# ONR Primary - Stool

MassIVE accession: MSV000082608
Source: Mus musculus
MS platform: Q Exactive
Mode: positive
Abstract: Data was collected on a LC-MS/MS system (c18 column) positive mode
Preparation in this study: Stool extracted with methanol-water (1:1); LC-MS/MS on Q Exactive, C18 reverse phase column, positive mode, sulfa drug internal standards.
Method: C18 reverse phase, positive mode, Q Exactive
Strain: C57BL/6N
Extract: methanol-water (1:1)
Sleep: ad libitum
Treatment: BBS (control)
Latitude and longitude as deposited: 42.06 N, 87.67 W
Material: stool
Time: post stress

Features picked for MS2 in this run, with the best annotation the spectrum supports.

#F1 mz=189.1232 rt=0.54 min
mass:69.0701; I:5; annotation:C5H9+
mass:70.0655; I:7
mass:75.0553; I:14; annotation:C2H7N2O+
mass:84.0444; I:4
mass:84.0808; I:19
mass:86.0964; I:100; annotation:C5H12N+
mass:100.0753; I:4
mass:116.0706; I:6
mass:126.0911; I:7
mass:128.0708; I:6
mass:129.1022; I:5
mass:132.1017; I:46; annotation:C6H14NO2+ (C2H3NO lost)
mass:133.0738; I:4
mass:142.0860; I:6
mass:143.1176; I:54; annotation:C7H15N2O+ (CH2O2 lost)
mass:144.0808; I:4
mass:162.0919; I:5
mass:189.1237; I:7; annotation:precursor
Result: Formula C8H16N2O3, ion [M+H]+. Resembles Gly-Ile (CCC(C)C(NC(=O)CN)C(=O)O) but not peak for peak; possibly an isomer. The isomer Gly-Leu (CC(C)CC(N=C(O)CN)C(=O)O) fits about as well. Compound class: Organic acids and derivatives / Carboxylic acids and derivatives.

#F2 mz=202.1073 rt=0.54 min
mass:70.0652; I:7; annotation:C4H8N+
mass:72.0445; I:9; annotation:C3H6NO+
mass:73.0286; I:16; annotation:C3H5O2+
mass:84.0807; I:8; annotation:C5H10N+
mass:86.0964; I:22; annotation:C5H12N+
mass:95.0492; I:9; annotation:C6H7O+
mass:98.0237; I:22; annotation:C4H4NO2+
mass:100.0391; I:10; annotation:C4H6NO2+
mass:116.0341; I:30; annotation:C4H6NO3+ (C5H10O lost)
mass:124.0757; I:28; annotation:C7H10NO+ (C2H6O3 lost)
mass:132.1016; I:8; annotation:C6H14NO2+ (C3H2O2 lost)
mass:142.0862; I:31; annotation:C7H12NO2+ (C2H4O2 lost)
mass:156.1380; I:8
mass:160.0965; I:10; annotation:C7H14NO3+ (C2H2O lost)
mass:166.0862; I:8; annotation:C9H12NO2+ (2 H2O lost)
mass:173.1290; I:7
mass:184.0967; I:35; annotation:C9H14NO3+ (H2O lost)
mass:202.1071; I:100; annotation:precursor
Result: The ion is C9H16NO4+. Likely class: Organooxygen compounds. Estimated probability 1.00.

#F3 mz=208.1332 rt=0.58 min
mass:55.0547; I:13; annotation:C4H7+
mass:59.0493; I:3; annotation:C3H7O+
mass:83.0490; I:8; annotation:C5H7O+
mass:84.0807; I:10; annotation:C5H10N+
mass:91.0540; I:2; annotation:C7H7+
mass:101.0597; I:21; annotation:C5H9O2+
mass:108.0807; I:58; annotation:C7H10N+
mass:120.0807; I:3; annotation:C8H10N+ (C4H8O2 lost)
mass:131.0490; I:3; annotation:C9H7O+ (C3H11NO lost)
mass:136.0756; I:2
mass:147.0440; I:2
mass:149.0599; I:14; annotation:C9H9O2+ (C3H9N lost)
mass:162.0546; I:11
mass:162.0915; I:8; annotation:C10H12NO+ (C2H6O lost)
mass:180.1021; I:3; annotation:C10H14NO2+ (C2H4 lost)
mass:190.0869; I:2
mass:203.9396; I:2
mass:208.1329; I:100; annotation:precursor
Result: The ion is C12H18NO2+. Estimated probability 1.00.

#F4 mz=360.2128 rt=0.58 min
mass:70.0654; I:7; annotation:C4H8N+
mass:72.0810; I:45; annotation:C4H10N+
mass:77.8861; I:3
mass:84.0809; I:19; annotation:C5H10N+
mass:86.0964; I:100; annotation:C5H12N+
mass:110.0712; I:4; annotation:C5H8N3+
mass:129.1022; I:6; annotation:C6H13N2O+
mass:148.0605; I:21; annotation:C5H10NO4+
mass:166.9792; I:3
mass:185.1648; I:66; annotation:C10H21N2O+
mass:187.8248; I:4
mass:199.9637; I:4
mass:213.1596; I:14; annotation:C11H21N2O2+
mass:222.0038; I:3
mass:247.1268; I:4
Result: C16H30N3O6+; most likely C16H29N3O6 as [M+H]+. No structure assigned. Likely class: Polypeptides. Estimated probability 0.96.
Chance of each structure for C16H29N3O6 [M+H]+: Ile-Val-Glu, CCC(C)C(N)C(=O)NC(C(=O)NC(CCC(=O)O)C(=O)O)C(C)C: 0.48; Leu-Val-Glu, CC(C)CC(N)C(=O)NC(C(=O)NC(CCC(=O)O)C(=O)O)C(C)C: 0.06; Val-Ile-Glu, CCC(C)C(NC(=O)C(N)C(C)C)C(=O)NC(CCC(=O)O)C(=O)O: 0.04; not listed: 0.42

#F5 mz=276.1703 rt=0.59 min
mass:70.0656; I:4
mass:84.0808; I:37; annotation:C5H10N+
mass:91.0542; I:13; annotation:C7H7+
mass:112.0760; I:9; annotation:C6H10NO+
mass:120.0809; I:28; annotation:C8H10N+
mass:129.1026; I:10; annotation:C6H13N2O+
mass:130.0651; I:4; annotation:C9H8N+
mass:130.0867; I:4
mass:175.0862; I:26; annotation:C10H11N2O+
mass:186.1291; I:7
mass:203.0819; I:4; annotation:C11H11N2O2+ (C4H11N lost)
mass:231.1492; I:21; annotation:C14H19N2O+ (CH3NO lost)
mass:258.1248; I:16
mass:259.1171; I:4
mass:259.1439; I:100; annotation:C15H19N2O2+ (NH3 lost)
mass:259.1709; I:4
mass:260.1478; I:7
mass:276.1716; I:59; annotation:precursor
Result: The ion is C15H22N3O2+. Estimated probability 1.00.
Chance of each structure for C15H21N3O2 [M+H]+: 3-(4-aminobutyl)-6-benzylpiperazine-2,5-dione, NCCCCC1NC(=O)C(Cc2ccccc2)NC1=O: 0.41; not listed: 0.59

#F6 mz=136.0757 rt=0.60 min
mass:55.9348; I:19
mass:56.9652; I:32
mass:72.9375; I:8
mass:76.9331; I:8
mass:79.0543; I:8; annotation:C6H7+ (C2H3NO lost)
mass:81.0700; I:16; annotation:C6H9+ (C2HNO lost)
mass:90.9477; I:8
mass:91.0541; I:100; annotation:C7H7+ (CH3NO lost)
mass:93.0698; I:4; annotation:C7H9+ (HNCO lost)
mass:94.9433; I:5
mass:107.0492; I:5; annotation:C7H7O+ (CH3N lost)
mass:107.9508; I:4
mass:108.0445; I:5; annotation:C6H6NO+ (C2H4 lost)
mass:108.0806; I:9; annotation:C7H10N+ (CO lost)
mass:109.0647; I:16; annotation:C7H9O+ (HCN lost)
mass:117.9597; I:7
mass:119.0490; I:52; annotation:C8H7O+ (NH3 lost)
mass:136.0755; I:71; annotation:precursor
Result: The ion is C8H10NO+. Estimated probability 1.00.

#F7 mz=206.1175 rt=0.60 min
mass:58.0654; I:2
mass:76.0759; I:1
mass:84.0809; I:1
mass:100.0756; I:3; annotation:C5H10NO+
mass:107.0491; I:49; annotation:C7H7O+ (C5H9NO lost)
mass:108.0447; I:2; annotation:C6H6NO+ (C6H10O lost)
mass:146.0598; I:2
mass:149.0593; I:12; annotation:C9H9O2+ (C3H7N lost)
mass:157.8744; I:1
mass:160.1107; I:1
mass:188.0694; I:2
mass:206.1173; I:100; annotation:precursor
Result: The ion is C12H16NO2+. Estimated probability 0.99.

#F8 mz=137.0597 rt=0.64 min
mass:55.0183; I:8; annotation:C3H3O+ (C5H6O lost)
mass:56.9652; I:49
mass:67.0545; I:13; annotation:C5H7+ (C3H2O2 lost)
mass:78.9498; I:15
mass:79.0541; I:7; annotation:C6H7+ (C2H2O2 lost)
mass:81.0699; I:36; annotation:C6H9+ (C2O2 lost)
mass:91.0541; I:84; annotation:C7H7+ (CH2O2 lost)
mass:93.0700; I:8; annotation:C7H9+ (CO2 lost)
mass:94.0407; I:7
mass:95.0492; I:10; annotation:C6H7O+ (C2H2O lost)
mass:95.0854; I:6
mass:96.0443; I:39
mass:108.0442; I:38
mass:109.0647; I:63; annotation:C7H9O+ (CO lost)
mass:110.0603; I:19
mass:114.9709; I:82
mass:119.0491; I:33; annotation:C8H7O+ (H2O lost)
mass:137.0596; I:100; annotation:precursor
Result: The ion is C8H9O2+. Estimated probability 1.00.
Chance of each structure for C8H8O2 [M+H]+: Phenylacetic acid, O=C(O)Cc1ccccc1: 0.13; 5-[(E)-but-2-enylidene]furan-2-one, CC=CC=C1C=CC(=O)O1: 0.03; not listed: 0.84

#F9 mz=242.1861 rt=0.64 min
mass:83.0604; I:25; annotation:C4H7N2+
mass:84.0445; I:25; annotation:C4H6NO+
mass:84.0808; I:47; annotation:C5H10N+
mass:86.0964; I:55; annotation:C5H12N+
mass:113.1072; I:6; annotation:C6H13N2+
mass:124.0391; I:11; annotation:C6H6NO2+
mass:129.1022; I:17; annotation:C6H13N2O+
mass:132.1017; I:25; annotation:C6H14NO2+
mass:141.1022; I:23; annotation:C7H13N2O+
mass:188.0237; I:7
mass:196.0961; I:7
mass:196.1442; I:7; annotation:C10H18N3O+ (C2H6O lost)
mass:197.1282; I:22; annotation:C10H17N2O2+ (C2H7N lost)
mass:197.1650; I:19; annotation:C11H21N2O+ (CH3NO lost)
mass:224.0917; I:37
mass:225.1596; I:100; annotation:C12H21N2O2+ (NH3 lost)
mass:226.1631; I:6
mass:242.1851; I:52; annotation:precursor
Result: Ion formula probably C12H24N3O2+. Estimated probability 0.69.
Chance of each structure for C12H23N3O2 [M+H]+: 3-(4-aminobutyl)-6-(2-methylpropyl)piperazine-2,5-dione, CC(C)CC1NC(=O)C(CCCCN)NC1=O: 0.28; 3-(4-aminobutyl)-6-[(2S)-butan-2-yl]piperazine-2,5-dione, CCC(C)C1NC(=O)C(CCCCN)NC1=O (in silico): 0.04; not listed: 0.68

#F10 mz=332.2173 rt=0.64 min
mass:58.9645; I:4
mass:70.0653; I:4; annotation:C4H8N+
mass:72.0811; I:34; annotation:C4H10N+
mass:84.0807; I:11; annotation:C5H10N+
mass:86.0966; I:100; annotation:C5H12N+
mass:120.0658; I:6; annotation:C4H10NO3+
mass:185.1645; I:52; annotation:C10H21N2O+
mass:215.1400; I:6
mass:287.1127; I:10
Result: C15H30N3O5+; most likely C15H29N3O5 as [M+H]+. No structure assigned. Estimated probability 0.96.
Chance of each structure for C15H29N3O5 [M+H]+: Leu-Val-Thr, CC(C)CC(N)C(=O)NC(C(=O)NC(C(=O)O)C(C)O)C(C)C: 0.09; Ile-Val-Thr, CCC(C)C(N)C(=O)NC(C(=O)NC(C(=O)O)C(C)O)C(C)C: 0.03; not listed: 0.88

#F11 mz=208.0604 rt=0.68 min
mass:55.0546; I:3
mass:84.0811; I:3
mass:95.0491; I:3
mass:96.9433; I:2
mass:101.0601; I:3
mass:107.0491; I:3
mass:108.0523; I:2
mass:108.0808; I:16; annotation:C7H10N+ (C3O4 lost)
mass:149.0600; I:12; annotation:C9H9O2+ (CHNO2 lost)
mass:150.0728; I:2
mass:162.0342; I:3
mass:162.0548; I:100; annotation:C9H8NO2+ (CH2O2 lost)
mass:180.1021; I:3
mass:184.9697; I:4
mass:190.0514; I:4
mass:190.0868; I:2
mass:208.0610; I:4; annotation:precursor
Result: C10H10NO4+; most likely C10H9NO4 as [M+H]+. No structure assigned. Estimated probability 0.91.

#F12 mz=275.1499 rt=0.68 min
mass:68.9859; I:6
mass:70.0654; I:7; annotation:C4H8N+
mass:72.0813; I:7; annotation:C4H10N+
mass:77.0141; I:6; annotation:C4HN2+
mass:77.9388; I:6
mass:84.0808; I:37; annotation:C5H10N+
mass:86.0963; I:7; annotation:C5H12N+
mass:107.0492; I:11; annotation:C7H7O+
mass:110.0712; I:42; annotation:C5H8N3+
mass:120.0811; I:7; annotation:C8H10N+
mass:127.0976; I:25; annotation:C5H11N4+
mass:130.0652; I:6; annotation:C9H8N+
mass:157.0440; I:8
mass:203.0797; I:8
mass:215.1181; I:42; annotation:C13H15N2O+ (CH4N2O lost)
mass:257.1399; I:63; annotation:C14H17N4O+ (H2O lost)
mass:259.1443; I:8
mass:275.1488; I:100; annotation:precursor
Result: The ion is C14H19N4O2+. Estimated probability 0.97.

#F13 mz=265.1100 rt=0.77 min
mass:75.0055; I:4
mass:122.0712; I:100; annotation:C6H8N3+
mass:144.0479; I:12; annotation:C6H10NOS+
mass:265.1136; I:11; annotation:precursor
Result: The ion is C12H17N4OS+. Estimated probability 1.00.

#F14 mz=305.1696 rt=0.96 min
mass:84.0807; I:8; annotation:C5H10N+
mass:86.0964; I:10; annotation:C5H12N+
mass:100.0755; I:100; annotation:C5H10NO+
mass:132.1021; I:6; annotation:C6H14NO2+
mass:146.0809; I:66; annotation:C6H12NO3+
mass:164.0337; I:5; annotation:C8H6NO3+
mass:245.1297; I:8
mass:259.1652; I:33; annotation:C12H23N2O4+ (CH2O2 lost)
Result: C13H25N2O6+; most likely C13H24N2O6 as [M+H]+. No structure assigned. Likely class: Carboxylic acids and derivatives. Estimated probability 0.98.
Chance of each structure for C13H24N2O6 [M+H]+: CCC(C)C(NC(=O)C(NC(C)C(=O)O)C(C)O)C(=O)O (in silico): 0.05; CCC(C)C(NC(=O)C(C)NC(C(=O)O)C(C)O)C(=O)O (in silico): 0.05; not listed: 0.90

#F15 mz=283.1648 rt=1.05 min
mass:55.0547; I:3; annotation:C4H7+
mass:83.0604; I:17; annotation:C4H7N2+
mass:101.0596; I:8; annotation:C5H9O2+
mass:115.9915; I:2
mass:166.0494; I:4; annotation:C8H8NO3+
mass:183.1128; I:19; annotation:C9H15N2O2+
mass:283.1647; I:100; annotation:precursor
Result: Ion formula probably C14H23N2O4+. Estimated probability 0.62.
Chance of each structure for C14H23N2O4 [M]+: Cc1n(CCCCC(=O)O)cc[n+]1CCCCC(=O)O (in silico): 0.16; not listed: 0.84

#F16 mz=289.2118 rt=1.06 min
mass:57.9866; I:3
mass:84.0808; I:100; annotation:C5H10N+
mass:86.0965; I:4; annotation:C5H12N+
mass:90.9765; I:5
mass:100.1117; I:16; annotation:C6H14N+
mass:130.0861; I:74; annotation:C6H12NO2+
mass:136.0735; I:4
mass:160.1330; I:8; annotation:C8H18NO2+
mass:229.1908; I:55; annotation:C12H25N2O2+ (C2H4O2 lost)
mass:230.1951; I:6
mass:240.1911; I:4
mass:244.1900; I:6; annotation:C13H26NO3+ (CH3NO lost)
mass:276.2624; I:4
mass:289.2113; I:66; annotation:precursor
Result: C14H29N2O4+; most likely C14H28N2O4 as [M+H]+. No structure assigned. Likely class: Carboxylic acids and derivatives. Estimated probability 0.96.

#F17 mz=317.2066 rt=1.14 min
mass:54.9413; I:3
mass:70.0655; I:7; annotation:C4H8N+
mass:79.0288; I:4; annotation:C4H3N2+
mass:82.0650; I:8; annotation:C5H8N+
mass:84.0808; I:100; annotation:C5H10N+
mass:98.0963; I:10; annotation:C6H12N+
mass:128.0704; I:57; annotation:C6H10NO2+
mass:130.0862; I:39; annotation:C6H12NO2+
mass:136.1460; I:5
mass:142.0860; I:18; annotation:C7H12NO2+
mass:203.1023; I:32; annotation:C8H15N2O4+
mass:220.9503; I:5
mass:311.9253; I:5
mass:317.2086; I:21; annotation:precursor
Result: C15H29N2O5+; most likely C15H28N2O5 as [M+H]+. No structure assigned. Likely class: Carboxylic acids and derivatives. Estimated probability 0.88.

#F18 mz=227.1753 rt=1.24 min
mass:83.0858; I:4
mass:84.0810; I:4
mass:86.0965; I:20; annotation:C5H12N+
mass:100.1120; I:100; annotation:C6H14N+
mass:180.1021; I:6
mass:209.1648; I:30; annotation:C12H21N2O+ (H2O lost)
mass:227.1757; I:32; annotation:precursor
Result: The ion is C12H23N2O2+. Estimated probability 1.00.

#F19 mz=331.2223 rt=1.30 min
mass:84.0807; I:100; annotation:C5H10N+
mass:98.9002; I:5
mass:116.9379; I:6
mass:128.9108; I:6
mass:130.0860; I:83; annotation:C6H12NO2+
mass:196.0213; I:6
mass:268.1910; I:24; annotation:C15H26NO3+ (CH5NO2 lost)
mass:318.6737; I:6
mass:331.2221; I:54; annotation:precursor
Result: C16H31N2O5+; most likely C16H30N2O5 as [M+H]+. No structure assigned. Likely class: Carboxylic acids and derivatives. Estimated probability 0.95.
Chance of each structure for C16H30N2O5 [M+H]+: NC(CCCCNC(=O)CCCCCCCCC(=O)O)C(=O)O (in silico): 0.12; NCCCCC(NC(=O)CCCCCCCCC(=O)O)C(=O)O (in silico): 0.07; not listed: 0.81

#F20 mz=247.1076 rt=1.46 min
mass:58.9095; I:7
mass:81.0766; I:8
mass:144.0805; I:14; annotation:C10H10N+
mass:156.0804; I:100; annotation:C11H10N+ (C2H5NO3 lost)
mass:168.0814; I:11; annotation:C12H10N+ (CH5NO3 lost)
mass:170.0607; I:10; annotation:C11H8NO+ (C2H7NO2 lost)
mass:174.0912; I:12; annotation:C11H12NO+ (C2H3NO2 lost)
mass:184.0750; I:9; annotation:C12H10NO+ (CH5NO2 lost)
mass:202.0869; I:13; annotation:C12H12NO2+ (CH3NO lost)
mass:215.1848; I:8
mass:230.0815; I:15; annotation:C13H12NO3+ (NH3 lost)
Result: C13H15N2O3+; most likely C13H14N2O3 as [M+H]+. No structure assigned. Estimated probability 0.96.
Chance of each structure for C13H14N2O3 [M+H]+: O=C(O)C1Cc2c([nH]c3ccccc23)C(CO)N1: 0.36; N-Acetyltryptophan, CC(=O)NC(Cc1c[nH]c2ccccc12)C(=O)O: 0.04; not listed: 0.60

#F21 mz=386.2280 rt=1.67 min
mass:95.0605; I:6; annotation:C5H7N2+
mass:110.0710; I:34; annotation:C5H8N3+
mass:132.0169; I:3
mass:156.0766; I:14; annotation:C6H10N3O2+
mass:340.2221; I:23; annotation:C17H30N3O4+ (CH2O2 lost)
mass:342.2393; I:3; annotation:C17H32N3O4+ (CO2 lost)
mass:386.2282; I:100; annotation:precursor
Result: Ion formula probably C18H32N3O6+. Likely class: Carboxylic acids and derivatives. Estimated probability 0.62.

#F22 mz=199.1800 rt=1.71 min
mass:74.0966; I:100; annotation:C4H12N+
mass:86.0964; I:13; annotation:C5H12N+
mass:100.0755; I:32; annotation:C5H10NO+ (C6H13N lost)
mass:176.9805; I:24
mass:199.1806; I:25; annotation:precursor
Result: C11H23N2O+; most likely C11H22N2O as [M+H]+. No structure assigned. Likely class: Organic carbonic acids and derivatives. Estimated probability 0.95.
Chance of each structure for C11H22N2O [M+H]+: 3-cyclohexyl-1,1-diethylurea, CCN(CC)C(=O)NC1CCCCC1: 0.14; not listed: 0.86

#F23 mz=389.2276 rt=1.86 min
mass:84.0808; I:100; annotation:C5H10N+
mass:98.0961; I:19; annotation:C6H12N+
mass:111.0226; I:5
mass:128.0705; I:46; annotation:C6H10NO2+
mass:130.0859; I:37; annotation:C6H12NO2+
mass:142.0859; I:11; annotation:C7H12NO2+
mass:203.1023; I:47; annotation:C8H15N2O4+
mass:389.2279; I:20; annotation:precursor
Result: C18H33N2O7+; most likely C18H32N2O7 as [M+H]+. No structure assigned. Likely class: Carboxylic acids and derivatives. Estimated probability 0.93.

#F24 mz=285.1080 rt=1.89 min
mass:70.0655; I:3
mass:84.0809; I:28; annotation:C5H10N+
mass:130.0866; I:8; annotation:C6H12NO2+
mass:134.0962; I:100; annotation:C9H12N+
mass:135.1001; I:3
mass:178.0869; I:3
mass:197.1283; I:31; annotation:C10H17N2O2+ (C2O4 lost)
mass:239.1022; I:4
Result: Best formula C12H16N2O6 as [M+H]+; not identified further.

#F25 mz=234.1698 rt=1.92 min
mass:55.0546; I:3
mass:57.0525; I:3
mass:62.0604; I:7; annotation:C2H8NO+
mass:72.0447; I:5; annotation:C3H6NO+
mass:95.0852; I:7; annotation:C7H11+
mass:98.9411; I:3
mass:112.1120; I:5; annotation:C7H14N+
mass:132.0653; I:13; annotation:C5H10NO3+
mass:134.0962; I:7; annotation:C9H12N+
mass:156.1381; I:80; annotation:C9H18NO+ (C2H6O3 lost)
mass:174.1489; I:100; annotation:C9H20NO2+ (C2H4O2 lost)
mass:175.1517; I:4
mass:188.8887; I:3
mass:205.0451; I:4
mass:216.1594; I:25; annotation:C11H22NO3+ (H2O lost)
mass:234.1700; I:60; annotation:precursor
Result: C11H24NO4+; most likely C11H23NO4 as [M+H]+. No structure assigned. Estimated probability 0.99.
Chance of each structure for C11H23NO4 [M+H]+: CCCCCC(O)C(CC(=O)O)NCCO (in silico): 0.10; not listed: 0.90

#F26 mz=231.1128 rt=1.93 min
mass:74.0237; I:4; annotation:C2H4NO2+
mass:84.9598; I:8
mass:102.0548; I:5; annotation:C4H8NO2+
mass:102.1169; I:3
mass:118.0499; I:7
mass:130.0650; I:27; annotation:C9H8N+ indolylmethyl (quinolinium)
mass:144.0807; I:9; annotation:C10H10N+ (C3H5NO2 lost)
mass:146.0600; I:34; annotation:C9H8NO+ (C4H7NO lost)
mass:158.0964; I:100; annotation:C11H12N+ (C2H3NO2 lost)
mass:168.0811; I:22; annotation:C12H10N+ (CH5NO2 lost)
mass:170.0968; I:4; annotation:C12H12N+ (CH3NO2 lost)
mass:188.0707; I:37; annotation:C11H10NO2+ (C2H5N lost)
mass:192.9105; I:6
mass:214.0863; I:23; annotation:C13H12NO2+ (NH3 lost)
mass:231.1128; I:8; annotation:precursor
Result: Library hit: Tetrahydroharman-3-carboxylic acid; C13H14N2O2; [M+H]+; CC1NC(C(=O)O)Cc2c1[nH]c1ccccc21. Class: Alkaloids and derivatives > Harmala alkaloids.

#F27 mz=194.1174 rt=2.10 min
mass:58.0655; I:19; annotation:C3H8N+
mass:107.0494; I:2
mass:135.0439; I:65; annotation:C8H7O2+ (C3H9N lost)
mass:150.1272; I:2
mass:194.1173; I:100; annotation:precursor
Result: C11H16NO2+; most likely C11H16NO2 as [M]+. No structure assigned. Estimated probability 0.88.
Chance of each structure for C11H16NO2 [M]+: (4-carboxyphenyl)methyl-trimethylazanium, C[N+](C)(C)Cc1ccc(C(=O)O)cc1: 0.50; (3-carboxyphenyl)methyl-trimethylazanium, C[N+](C)(C)Cc1cccc(C(=O)O)c1: 0.06; not listed: 0.44

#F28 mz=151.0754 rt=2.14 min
mass:63.0528; I:5
mass:67.0544; I:8; annotation:C5H7+ (C4H4O2 lost)
mass:75.9208; I:5
mass:79.0545; I:23; annotation:C6H7+ (C3H4O2 lost)
mass:81.0697; I:7; annotation:C6H9+ (C3H2O2 lost)
mass:93.0701; I:5; annotation:C7H9+ (C2H2O2 lost)
mass:95.0492; I:9; annotation:C6H7O+ (C3H4O lost)
mass:95.0854; I:30; annotation:C7H11+ (C2O2 lost)
mass:100.0244; I:7
mass:105.0700; I:38; annotation:C8H9+ (CH2O2 lost)
mass:109.0644; I:5; annotation:C7H9O+ (C2H2O lost)
mass:110.0599; I:7
mass:122.0193; I:21
mass:123.0804; I:100; annotation:C8H11O+ (CO lost)
mass:128.0190; I:12
mass:133.0648; I:11; annotation:C9H9O+ (H2O lost)
mass:151.0753; I:65; annotation:precursor
Result: The ion is C9H11O2+. Estimated probability 1.00.
Chance of each structure for C9H12O3 [M+H-H2O]+: 4-(cyclopenten-1-yl)-4-oxobutanoic acid, O=C(O)CCC(=O)C1=CCCC1: 0.12; 3-(4-oxocyclohex-2-en-1-yl)propanoic acid, O=C(O)CCC1C=CC(=O)CC1: 0.08; not listed: 0.80

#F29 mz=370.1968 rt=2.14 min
mass:60.0036; I:2
mass:70.0653; I:4; annotation:C4H8N+
mass:84.0805; I:3; annotation:C5H10N+
mass:95.0604; I:9; annotation:C5H7N2+
mass:110.0713; I:21; annotation:C5H8N3+
mass:156.0768; I:3; annotation:C6H10N3O2+
mass:194.0924; I:3; annotation:C9H12N3O2+
mass:306.1834; I:2
mass:324.1914; I:60; annotation:C16H26N3O4+ (CH2O2 lost)
mass:325.1948; I:3
mass:370.1967; I:100; annotation:precursor
Result: C17H28N3O6+; most likely C17H27N3O6 as [M+H]+. No structure assigned. Likely class: Carboxylic acids and derivatives. Estimated probability 0.88.
Chance of each structure for C17H27N3O6 [M+H]+: O=C(O)CCCCCCCCC(O)C(=O)NC(Cc1cnc[nH]1)C(=O)O (in silico): 0.09; O=C(O)CCCCCCCC(O)CC(=O)NC(Cc1cnc[nH]1)C(=O)O (in silico): 0.05; not listed: 0.86
